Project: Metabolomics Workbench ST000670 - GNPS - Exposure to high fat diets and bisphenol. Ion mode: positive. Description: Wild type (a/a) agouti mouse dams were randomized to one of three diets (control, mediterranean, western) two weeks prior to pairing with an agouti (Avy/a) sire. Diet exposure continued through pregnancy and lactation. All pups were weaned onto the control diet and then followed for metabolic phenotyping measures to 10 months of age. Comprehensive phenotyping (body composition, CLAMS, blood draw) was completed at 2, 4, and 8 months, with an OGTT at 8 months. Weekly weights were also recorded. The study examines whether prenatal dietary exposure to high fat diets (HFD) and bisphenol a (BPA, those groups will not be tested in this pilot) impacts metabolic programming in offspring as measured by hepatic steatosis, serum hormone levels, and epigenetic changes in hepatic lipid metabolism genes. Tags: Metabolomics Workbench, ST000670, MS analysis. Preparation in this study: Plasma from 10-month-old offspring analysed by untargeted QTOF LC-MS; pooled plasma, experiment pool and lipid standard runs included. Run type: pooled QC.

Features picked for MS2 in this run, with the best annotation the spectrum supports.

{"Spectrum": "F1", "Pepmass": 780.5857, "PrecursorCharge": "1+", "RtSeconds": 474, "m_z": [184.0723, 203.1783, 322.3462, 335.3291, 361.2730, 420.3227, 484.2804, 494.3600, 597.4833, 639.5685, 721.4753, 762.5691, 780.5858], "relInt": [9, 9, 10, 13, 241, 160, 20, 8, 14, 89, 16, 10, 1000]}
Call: C45H83NO7P+; most likely C45H82NO7P as [M+H]+. No structure assigned. Likely class: Glycerophospholipids.
Fragment ions: 322.3462: C22H44N+ | 335.3291: C23H43O+ | 361.2730: C23H37O3+ | 420.3227: C22H47NO4P+ | 484.2804: C25H43NO6P+ | 639.5685: C43H75O3+ | 780.5858: precursor

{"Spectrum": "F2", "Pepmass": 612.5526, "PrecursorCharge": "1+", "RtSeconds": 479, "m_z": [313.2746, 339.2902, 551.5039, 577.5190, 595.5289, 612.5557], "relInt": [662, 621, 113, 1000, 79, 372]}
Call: Lipid: DG 16:0_18:1 (C37H70O5, [M+NH4]+).
Fragment ions: 313.2746: C19H37O3+ | 339.2902: C21H39O3+ | 551.5039: C35H67O4+ (C2H7NO lost) | 577.5190: C37H69O4+ (H2O + NH3 lost) | 595.5289: C37H71O5+ (NH3 lost) | 612.5557: precursor

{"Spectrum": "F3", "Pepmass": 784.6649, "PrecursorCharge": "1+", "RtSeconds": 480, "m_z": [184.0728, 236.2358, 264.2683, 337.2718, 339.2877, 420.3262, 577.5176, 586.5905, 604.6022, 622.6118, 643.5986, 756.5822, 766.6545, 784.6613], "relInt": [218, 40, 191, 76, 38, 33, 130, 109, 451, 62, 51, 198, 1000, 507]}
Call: Composition C46H90NO8+; not identified further.
Fragment ions: 184.0728: C9H12O4+• | 236.2358: C16H30N+ | 264.2683: C18H34N+ | 337.2718: C21H37O3+ | 577.5176: C37H69O4+ | 586.5905: C40H76NO+ | 604.6022: C40H78NO2+ | 622.6118: C40H80NO3+ | 643.5986: C43H79O3+ | 766.6545: C46H88NO7+ (H2O lost) | 784.6613: precursor

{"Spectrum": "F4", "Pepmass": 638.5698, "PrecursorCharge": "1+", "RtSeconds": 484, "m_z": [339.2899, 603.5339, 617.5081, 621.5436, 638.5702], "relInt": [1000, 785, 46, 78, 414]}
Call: Fragments are those of a diacylglycerol. Mass fits DG 18:1_18:1, C39H72O5, as [M+NH4]+.
Fragment ions: 339.2899: C21H39O3+ | 603.5339: C39H71O4+ (H2O + NH3 lost) | 621.5436: C39H73O5+ (NH3 lost) | 638.5702: precursor

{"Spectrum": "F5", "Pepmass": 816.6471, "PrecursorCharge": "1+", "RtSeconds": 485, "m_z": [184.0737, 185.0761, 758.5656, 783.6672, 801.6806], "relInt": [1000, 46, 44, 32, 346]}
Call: Fragments are those of a phosphatidylcholine. Mass fits PC 38:1, C46H90NO8P, as [M+H]+.
Fragment ions: 184.0737: C5H15NO4P+ | 758.5656: C42H81NO8P+ (C4H10 lost)

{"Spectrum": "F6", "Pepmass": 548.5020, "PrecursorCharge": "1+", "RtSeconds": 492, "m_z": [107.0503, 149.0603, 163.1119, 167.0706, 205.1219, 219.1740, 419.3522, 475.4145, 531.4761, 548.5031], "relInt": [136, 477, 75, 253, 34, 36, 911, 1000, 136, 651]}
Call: Composition C35H66NO3+; not identified further. Likely class: Fatty Acyls.
Fragment ions: 149.0603: C9H9O2+ | 163.1119: C11H15O+ | 167.0706: C9H11O3+ | 419.3522: C27H47O3+ | 475.4145: C31H55O3+ (C4H11N lost) | 531.4761: C35H63O3+ (NH3 lost) | 548.5031: precursor

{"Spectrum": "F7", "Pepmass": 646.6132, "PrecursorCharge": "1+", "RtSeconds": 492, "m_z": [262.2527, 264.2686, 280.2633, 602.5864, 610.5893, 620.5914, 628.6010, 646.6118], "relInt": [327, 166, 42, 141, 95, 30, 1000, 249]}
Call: Composition C42H80NO3+; not identified further. Likely class: Sphingolipids.
Fragment ions: 262.2527: C18H32N+ | 264.2686: C18H34N+ | 280.2633: C18H34NO+ | 602.5864: C40H76NO2+ (C2H4O lost) | 610.5893: C42H76NO+ (2 H2O lost) | 628.6010: C42H78NO2+ (H2O lost) | 646.6118: precursor

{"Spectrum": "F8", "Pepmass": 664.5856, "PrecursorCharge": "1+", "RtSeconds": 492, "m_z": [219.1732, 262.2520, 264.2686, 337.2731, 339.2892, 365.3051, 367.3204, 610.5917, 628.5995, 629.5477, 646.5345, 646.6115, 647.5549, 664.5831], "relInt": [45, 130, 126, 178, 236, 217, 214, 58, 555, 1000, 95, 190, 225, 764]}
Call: Lipid: DG 38:3 (C41H74O5, [M+NH4]+).
Fragment ions: 219.1732: C15H23O+ | 262.2520: C18H32N+ | 264.2686: C18H34N+ | 337.2731: C21H37O3+ | 339.2892: C21H39O3+ | 365.3051: C23H41O3+ | 367.3204: C23H43O3+ | 629.5477: C41H73O4+ (H2O + NH3 lost) | 664.5831: precursor

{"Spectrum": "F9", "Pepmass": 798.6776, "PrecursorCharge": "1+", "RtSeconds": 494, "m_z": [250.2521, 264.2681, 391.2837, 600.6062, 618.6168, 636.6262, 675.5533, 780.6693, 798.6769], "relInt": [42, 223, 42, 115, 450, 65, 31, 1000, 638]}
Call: C47H92NO8+; most likely C47H91NO8 as [M+H]+. No structure assigned. Likely class: Sphingolipids.
Fragment ions: 250.2521: C17H32N+ | 264.2681: C18H34N+ | 391.2837: C24H39O4+ | 600.6062: C41H78NO+ | 618.6168: C41H80NO2+ | 636.6262: C41H82NO3+ | 780.6693: C47H90NO7+ (H2O lost) | 798.6769: precursor

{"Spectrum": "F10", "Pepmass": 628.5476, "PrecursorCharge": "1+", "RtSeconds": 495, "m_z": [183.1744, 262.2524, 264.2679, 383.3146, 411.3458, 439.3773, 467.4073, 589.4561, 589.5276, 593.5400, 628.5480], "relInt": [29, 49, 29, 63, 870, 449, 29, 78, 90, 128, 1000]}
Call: Level 3: TG 34:0 | C37H70O6 | [M+NH4]+.
Fragment ions: 262.2524: C18H32N+ | 383.3146: C23H43O4+ | 411.3458: C25H47O4+ | 439.3773: C27H51O4+ | 628.5480: precursor

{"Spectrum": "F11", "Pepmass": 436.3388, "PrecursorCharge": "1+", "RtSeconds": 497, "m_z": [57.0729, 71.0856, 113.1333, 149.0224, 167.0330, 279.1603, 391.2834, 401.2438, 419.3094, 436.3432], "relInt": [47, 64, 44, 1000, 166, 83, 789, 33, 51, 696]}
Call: C26H46NO4+; most likely C26H42O4 as [M+NH4]+. No structure assigned. Likely class: Benzene and substituted derivatives.
Fragment ions: 71.0856: C5H11+ | 113.1333: C8H17+ | 149.0224: C8H5O3+ | 167.0330: C8H7O4+ | 279.1603: C16H23O4+ | 391.2834: C24H39O4+ (C2H7N lost) | 436.3432: precursor

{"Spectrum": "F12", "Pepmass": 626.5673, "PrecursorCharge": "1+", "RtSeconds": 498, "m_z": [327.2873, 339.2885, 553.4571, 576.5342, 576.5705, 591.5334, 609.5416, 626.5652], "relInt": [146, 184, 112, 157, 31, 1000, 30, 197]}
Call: C38H76NO5+; most likely C38H72O5 as [M+NH4]+. No structure assigned. Likely class: Glycerolipids.
Fragment ions: 327.2873: C20H39O3+ | 339.2885: C21H39O3+ | 576.5342: C37H70NO3+ (CH6O2 lost) | 591.5334: C38H71O4+ (H2O + NH3 lost) | 626.5652: precursor

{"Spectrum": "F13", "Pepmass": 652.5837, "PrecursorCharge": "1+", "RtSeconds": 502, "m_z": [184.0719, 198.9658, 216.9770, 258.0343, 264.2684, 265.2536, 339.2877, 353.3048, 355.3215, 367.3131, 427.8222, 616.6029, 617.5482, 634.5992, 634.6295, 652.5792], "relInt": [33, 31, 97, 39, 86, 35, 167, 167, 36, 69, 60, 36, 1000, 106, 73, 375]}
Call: C40H78NO5+; most likely C40H74O5 as [M+NH4]+. No structure assigned.
Fragment ions: 264.2684: C18H34N+ | 339.2877: C21H39O3+ | 353.3048: C22H41O3+ | 617.5482: C40H73O4+ (H2O + NH3 lost)

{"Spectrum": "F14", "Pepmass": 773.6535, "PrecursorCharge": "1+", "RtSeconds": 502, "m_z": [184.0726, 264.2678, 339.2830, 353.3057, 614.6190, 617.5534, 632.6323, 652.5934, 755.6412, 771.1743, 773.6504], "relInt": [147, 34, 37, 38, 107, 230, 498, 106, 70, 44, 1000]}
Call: Composition C44H90N2O6P+; not identified further.
Fragment ions: 184.0726: C5H15NO4P+ | 264.2678: C18H34N+ | 614.6190: C42H80NO+ | 632.6323: C42H82NO2+ | 755.6412: C44H88N2O5P+ (H2O lost) | 773.6504: precursor

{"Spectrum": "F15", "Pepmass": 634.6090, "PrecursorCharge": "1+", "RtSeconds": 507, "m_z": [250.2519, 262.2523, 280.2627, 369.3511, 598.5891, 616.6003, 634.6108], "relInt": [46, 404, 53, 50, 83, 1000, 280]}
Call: Composition C41H80NO3+; not identified further.
Fragment ions: 250.2519: C17H32N+ | 262.2523: C18H32N+ | 280.2627: C18H34NO+ | 598.5891: C41H76NO+ (2 H2O lost) | 616.6003: C41H78NO2+ (H2O lost) | 634.6108: precursor

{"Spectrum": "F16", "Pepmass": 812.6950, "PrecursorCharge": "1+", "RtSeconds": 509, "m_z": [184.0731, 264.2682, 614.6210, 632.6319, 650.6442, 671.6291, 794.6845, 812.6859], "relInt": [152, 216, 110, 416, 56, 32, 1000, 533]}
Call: Tentative: HexCer 18:1;O2/24:0 (C48H93NO8, [M+H]+).
Fragment ions: 264.2682: C18H34N+ | 632.6319: C42H82NO2+ | 794.6845: C48H92NO7+ (H2O lost)

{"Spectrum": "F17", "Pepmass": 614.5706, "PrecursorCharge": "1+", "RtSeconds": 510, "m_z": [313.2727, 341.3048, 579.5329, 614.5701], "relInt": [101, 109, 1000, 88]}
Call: Best ion formula, uncertain: C37H76NO5+.
Fragment ions: 313.2727: C19H37O3+ | 341.3048: C21H41O3+ | 579.5329: C37H71O4+ (H2O + NH3 lost) | 614.5701: precursor

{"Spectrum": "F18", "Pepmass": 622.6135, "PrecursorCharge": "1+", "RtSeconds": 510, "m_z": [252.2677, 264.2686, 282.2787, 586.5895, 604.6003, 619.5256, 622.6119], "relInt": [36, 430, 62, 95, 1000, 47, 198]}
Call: Lipid: Cer 18:1;O2/22:0 (C40H79NO3, [M+H]+).
Fragment ions: 264.2686: C18H34N+ | 282.2787: C18H36NO+ | 586.5895: C40H76NO+ (2 H2O lost) | 604.6003: C40H78NO2+ (H2O lost) | 622.6119: precursor
